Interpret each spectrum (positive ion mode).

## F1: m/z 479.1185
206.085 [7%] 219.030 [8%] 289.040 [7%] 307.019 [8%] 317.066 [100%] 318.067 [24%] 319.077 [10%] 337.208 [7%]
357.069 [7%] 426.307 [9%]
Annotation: The ion is C22H23O12+. Class: Flavonoids. (p = 0.99). It comes off at 211 s.
Assigned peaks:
  m/z 219.030 C11H7O5+
  m/z 289.040 C7H13O12+
  m/z 317.066 C16H13O7+

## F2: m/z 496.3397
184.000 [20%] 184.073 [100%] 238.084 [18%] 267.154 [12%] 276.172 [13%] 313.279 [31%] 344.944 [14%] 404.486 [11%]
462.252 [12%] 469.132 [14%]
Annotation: The ion is C24H51NO7P+. Class: Glycerophospholipids. (p = 0.98). It comes off at 385 s.
Assigned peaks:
  m/z 184.000 C3H7NO6P+
  m/z 184.073 C5H15NO4P+
  m/z 238.084 C8H17NO5P+
  m/z 276.172 C13H27NO3P+

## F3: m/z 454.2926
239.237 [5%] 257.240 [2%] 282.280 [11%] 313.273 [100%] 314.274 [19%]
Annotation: Lipid: LPE 16:0 (C21H44NO7P, [M+H]+). Branching and the place of the chain on the backbone are not determined. It comes off at 390 s.
Assigned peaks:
  m/z 239.237 C16H31O+
  m/z 282.280 C18H36NO+
  m/z 313.273 C19H37O3+

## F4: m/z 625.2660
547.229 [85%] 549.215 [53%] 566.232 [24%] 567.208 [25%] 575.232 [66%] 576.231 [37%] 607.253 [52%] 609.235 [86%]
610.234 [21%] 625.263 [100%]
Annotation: The ion is C35H37N4O7+. (p = 0.92). It comes off at 394 s.
Assigned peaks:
  m/z 547.229 C30H33N3O7+•
  m/z 549.215 C32H29N4O5+
  m/z 607.253 C35H35N4O6+
  m/z 609.235 C34H33N4O7+
  m/z 625.263 C35H37N4O7+ (precursor)

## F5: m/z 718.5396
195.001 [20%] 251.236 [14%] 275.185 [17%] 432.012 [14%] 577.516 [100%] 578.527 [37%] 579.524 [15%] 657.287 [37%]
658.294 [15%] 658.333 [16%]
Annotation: Level 3: PE 34:1 | C39H76NO8P | [M+H]+. Sum composition; the individual chains are not resolved. It comes off at 402 s.
Assigned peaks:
  m/z 251.236 C17H31O+
  m/z 275.185 C14H27O5+
  m/z 578.527 C33H73NO4P+

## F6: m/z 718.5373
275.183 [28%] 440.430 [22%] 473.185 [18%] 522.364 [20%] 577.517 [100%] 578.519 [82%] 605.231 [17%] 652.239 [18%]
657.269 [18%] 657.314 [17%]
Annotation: Level 3: PE 34:1 | C39H76NO8P | [M+H]+. It comes off at 402 s.
Assigned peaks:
  m/z 577.517 C37H69O4+

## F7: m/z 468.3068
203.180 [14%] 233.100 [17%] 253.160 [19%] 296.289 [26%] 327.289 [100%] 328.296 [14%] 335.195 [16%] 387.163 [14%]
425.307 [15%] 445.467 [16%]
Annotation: LPE 17:0, C22H46NO7P, [M+H]+; lysophosphatidylethanolamine by its class-specific fragments. It comes off at 408 s.
Assigned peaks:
  m/z 327.289 C20H39O3+

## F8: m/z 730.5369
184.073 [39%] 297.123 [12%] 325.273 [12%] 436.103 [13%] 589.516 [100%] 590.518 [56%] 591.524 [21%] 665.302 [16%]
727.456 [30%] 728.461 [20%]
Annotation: The ion is C40H77NO8P+. (p = 0.98). It comes off at 429 s.
Assigned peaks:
  m/z 184.073 C5H15NO4P+
  m/z 325.273 C20H37O3+
  m/z 589.516 C38H69O4+

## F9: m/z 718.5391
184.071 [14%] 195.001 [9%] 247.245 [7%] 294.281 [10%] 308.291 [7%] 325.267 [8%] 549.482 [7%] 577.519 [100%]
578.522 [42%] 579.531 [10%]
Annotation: The ion is C39H77NO8P+. (p = 1.00). It comes off at 441 s.
Assigned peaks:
  m/z 577.519 C37H69O4+

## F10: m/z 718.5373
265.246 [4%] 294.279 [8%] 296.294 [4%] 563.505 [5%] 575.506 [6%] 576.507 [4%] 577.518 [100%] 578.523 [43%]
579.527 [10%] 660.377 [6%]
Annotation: [M+H]+ of PE 34:1, C39H76NO8P (rule-based lipid annotation). It comes off at 472 s.
Assigned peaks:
  m/z 294.279 C19H36NO+
  m/z 296.294 C19H38NO+
  m/z 563.505 C36H67O4+
  m/z 577.518 C37H69O4+

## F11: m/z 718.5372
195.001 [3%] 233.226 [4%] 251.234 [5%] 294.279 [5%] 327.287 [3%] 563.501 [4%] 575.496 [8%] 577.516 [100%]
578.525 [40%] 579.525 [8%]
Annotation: Fragments are those of a phosphatidylethanolamine. Mass fits PE 34:1, C39H76NO8P, as [M+H]+. Only the total of carbons and double bonds is known. It comes off at 473 s.
Assigned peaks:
  m/z 294.279 C19H36NO+
  m/z 577.516 C37H69O4+
  m/z 578.525 C33H73NO4P+

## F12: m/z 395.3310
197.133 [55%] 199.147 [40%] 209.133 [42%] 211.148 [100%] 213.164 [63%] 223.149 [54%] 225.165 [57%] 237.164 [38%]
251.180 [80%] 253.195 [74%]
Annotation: The ion is C28H43O+. (p = 1.00). It comes off at 536 s.
Assigned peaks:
  m/z 199.147 C15H19+
  m/z 209.133 C16H17+
  m/z 211.148 C16H19+
  m/z 213.164 C16H21+
  m/z 225.165 C17H21+
  m/z 237.164 C18H21+
  m/z 251.180 C19H23+
  m/z 253.195 C19H25+

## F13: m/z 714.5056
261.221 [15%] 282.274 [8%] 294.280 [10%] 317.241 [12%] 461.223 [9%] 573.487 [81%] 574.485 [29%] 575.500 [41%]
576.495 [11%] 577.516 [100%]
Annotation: PE 34:3, C39H72NO8P, [M+H]+; phosphatidylethanolamine by its class-specific fragments. It comes off at 541 s.
Assigned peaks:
  m/z 261.221 C18H29O+
  m/z 294.280 C19H36NO+
  m/z 573.487 C37H65O4+
  m/z 574.485 C36H64NO4+
  m/z 575.500 C37H67O4+
  m/z 577.516 C37H69O4+

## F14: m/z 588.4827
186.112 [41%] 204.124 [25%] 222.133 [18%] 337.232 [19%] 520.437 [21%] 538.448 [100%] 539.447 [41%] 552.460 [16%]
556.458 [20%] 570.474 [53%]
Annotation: Best ion formula, uncertain: C33H66NO7+. (p = 0.57). It comes off at 564 s.
Assigned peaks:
  m/z 186.112 C9H16NO3+
  m/z 204.124 C9H18NO4+
  m/z 222.133 C9H20NO5+
  m/z 520.437 C32H58NO4+
  m/z 538.448 C32H60NO5+
  m/z 552.460 C33H62NO5+
  m/z 556.458 C32H62NO6+
  m/z 570.474 C33H64NO6+

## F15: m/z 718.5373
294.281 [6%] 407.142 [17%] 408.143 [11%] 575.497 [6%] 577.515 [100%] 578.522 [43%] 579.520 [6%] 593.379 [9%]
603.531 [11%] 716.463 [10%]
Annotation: Lipid: PE 34:1 (C39H76NO8P, [M+H]+). It comes off at 565 s.

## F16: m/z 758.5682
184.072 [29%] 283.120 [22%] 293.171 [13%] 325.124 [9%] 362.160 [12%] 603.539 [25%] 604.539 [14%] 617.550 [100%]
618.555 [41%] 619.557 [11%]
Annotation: The ion is C42H81NO8P+. Class: Glycerophospholipids. (p = 0.99). It comes off at 571 s.
Assigned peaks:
  m/z 283.120 C17H17NO3+•
  m/z 604.539 C39H72O4+•
  m/z 617.550 C40H73O4+

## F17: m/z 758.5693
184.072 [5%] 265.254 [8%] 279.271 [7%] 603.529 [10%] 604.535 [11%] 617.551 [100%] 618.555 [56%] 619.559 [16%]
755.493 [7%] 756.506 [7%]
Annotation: The ion is C42H81NO8P+. (p = 0.99). It comes off at 591 s.
Assigned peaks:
  m/z 265.254 C18H33O+
  m/z 617.551 C40H73O4+
  m/z 618.555 C40H74O4+•

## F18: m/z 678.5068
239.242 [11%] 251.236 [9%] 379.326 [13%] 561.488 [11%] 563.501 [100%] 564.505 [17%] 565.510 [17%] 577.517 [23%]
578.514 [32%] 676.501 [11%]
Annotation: The ion is C36H73NO8P+. Class: Glycerophospholipids. (p = 0.95). It comes off at 626 s.
Assigned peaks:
  m/z 251.236 C17H31O+
  m/z 578.514 C36H68NO4+

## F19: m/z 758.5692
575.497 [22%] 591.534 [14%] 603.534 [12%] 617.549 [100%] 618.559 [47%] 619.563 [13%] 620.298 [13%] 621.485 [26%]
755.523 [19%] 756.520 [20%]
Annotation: Level 3: PE 37:2 | C42H80NO8P | [M+H]+. It comes off at 633 s.
Assigned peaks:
  m/z 591.534 C38H71O4+
  m/z 603.534 C39H71O4+
  m/z 617.549 C40H73O4+
  m/z 618.559 C36H77NO4P+

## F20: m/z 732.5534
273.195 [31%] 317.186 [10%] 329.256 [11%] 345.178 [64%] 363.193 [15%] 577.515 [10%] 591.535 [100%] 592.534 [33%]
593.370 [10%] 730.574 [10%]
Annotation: PE 35:1, C40H78NO8P, [M+H]+; phosphatidylethanolamine by its class-specific fragments. Sum composition; the individual chains are not resolved. It comes off at 634 s.
Assigned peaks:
  m/z 363.193 C17H32O6P+
  m/z 591.535 C38H71O4+

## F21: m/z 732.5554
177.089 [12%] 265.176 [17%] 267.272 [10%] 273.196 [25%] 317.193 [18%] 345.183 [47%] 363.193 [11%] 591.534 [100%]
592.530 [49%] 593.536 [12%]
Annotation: PE 35:1, C40H78NO8P, [M+H]+; phosphatidylethanolamine by its class-specific fragments. Only the total of carbons and double bonds is known. It comes off at 635 s.
Assigned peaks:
  m/z 363.193 C17H32O6P+
  m/z 591.534 C38H71O4+
  m/z 592.530 C37H70NO4+

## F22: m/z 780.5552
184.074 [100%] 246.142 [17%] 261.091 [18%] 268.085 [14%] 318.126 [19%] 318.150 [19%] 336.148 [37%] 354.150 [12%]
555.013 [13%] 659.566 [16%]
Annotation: PC 36:5, C44H78NO8P, [M+H]+; phosphatidylcholine by its class-specific fragments. It comes off at 665 s.
Assigned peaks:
  m/z 184.074 C5H15NO4P+
  m/z 261.091 C18H13O2+
  m/z 268.085 C13H17O4P+•
  m/z 336.148 C18H25O4P+•

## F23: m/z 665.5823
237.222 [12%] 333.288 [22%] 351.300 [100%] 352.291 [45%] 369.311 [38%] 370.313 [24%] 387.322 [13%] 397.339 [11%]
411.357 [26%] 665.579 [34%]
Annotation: Likely formula C40H76N2O5 ([M+H]+, ion C40H77N2O5+). (p = 0.92). It comes off at 722 s.
Chance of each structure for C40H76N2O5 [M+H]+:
  CCCCCCCCCCCCCC(CC(=O)NC(CCCN)C(=O)O)OC(=O)CCCCCCCCCC1CC1CCCCCC 0.21
  CCCCCCCCCC=CCCCCCCCC(=O)OC(CCCCCCCC)CCCCCCC(=O)NC(CCCN)C(=O)O 0.18
  something else 0.61
Assigned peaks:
  m/z 237.222 C16H29O+
  m/z 351.300 C21H39N2O2+
  m/z 369.311 C21H41N2O3+
  m/z 387.322 C21H43N2O4+
  m/z 411.357 C24H47N2O3+
  m/z 665.579 C40H77N2O5+ (precursor)

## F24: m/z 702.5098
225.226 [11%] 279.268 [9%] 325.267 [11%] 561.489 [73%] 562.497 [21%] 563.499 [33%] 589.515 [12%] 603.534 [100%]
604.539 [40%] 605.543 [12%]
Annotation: PE 33:2, C38H72NO8P, [M+H]+; phosphatidylethanolamine by its class-specific fragments. It comes off at 726 s.
Assigned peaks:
  m/z 279.268 C19H35O+
  m/z 561.489 C36H65O4+
  m/z 562.497 C32H69NO4P+

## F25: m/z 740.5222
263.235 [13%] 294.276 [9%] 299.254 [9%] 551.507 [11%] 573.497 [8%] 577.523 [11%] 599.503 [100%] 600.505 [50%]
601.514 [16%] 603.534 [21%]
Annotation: Level 3: PE 36:4 | C41H74NO8P | [M+H]+. It comes off at 728 s.
Assigned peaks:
  m/z 551.507 C38H65NO+•
  m/z 577.523 C40H67NO+•
  m/z 599.503 C39H67O4+
  m/z 603.534 C39H71O4+

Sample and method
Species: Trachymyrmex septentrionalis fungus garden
Instrument: maXis
Study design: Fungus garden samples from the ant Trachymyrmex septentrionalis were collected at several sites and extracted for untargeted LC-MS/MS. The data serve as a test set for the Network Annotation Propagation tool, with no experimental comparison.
Material: fungus garden
Extract: dichloromethane/methanol
Method: C18 reversed phase, ESI, maXis Q-TOF
Dataset: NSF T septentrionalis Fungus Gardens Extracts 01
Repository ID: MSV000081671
